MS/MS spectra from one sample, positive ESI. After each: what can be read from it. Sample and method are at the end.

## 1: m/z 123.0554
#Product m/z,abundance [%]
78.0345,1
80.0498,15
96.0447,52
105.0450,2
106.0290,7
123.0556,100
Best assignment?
Likely formula C6H6N2O ([M+H]+, ion C6H7N2O+). Eluted at 94 s.
Peaks: 123.0556: C6H7N2O+ (precursor); 106.0290: C6H4NO+; 96.0447: C5H6NO+; 80.0498: C5H6N+
Ranked candidates for C6H6N2O [M+H]+: Nicotinamide, NC(=O)c1cccnc1, p=0.48; Isonicotinamide, NC(=O)c1ccncc1, p=0.10; other, p=0.42

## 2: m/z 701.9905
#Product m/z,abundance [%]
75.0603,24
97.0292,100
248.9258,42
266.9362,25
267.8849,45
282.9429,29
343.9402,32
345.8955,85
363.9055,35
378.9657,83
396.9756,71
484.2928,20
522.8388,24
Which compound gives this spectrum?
Ion C21H24BrF2KNO16+; neutral C21H24BrF2NO16, RDBE 9; structure open. Eluted at 65 s.
Peaks: 282.9429: C2H3O16+; 75.0603: C4H8F+

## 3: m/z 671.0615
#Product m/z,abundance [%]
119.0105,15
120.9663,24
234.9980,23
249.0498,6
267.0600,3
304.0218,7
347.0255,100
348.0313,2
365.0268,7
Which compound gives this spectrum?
The ion is C18H26N4NaO18P2+. Eluted at 65 s.
Peaks: 234.9980: C5H9NaO7P+; 119.0105: C5H4NaO2+

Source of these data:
Instrument: Thermo Fusion
Run type: standard
Material: metabolite standards
Data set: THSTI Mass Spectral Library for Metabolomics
Tags: metabolomics, standards
MassIVE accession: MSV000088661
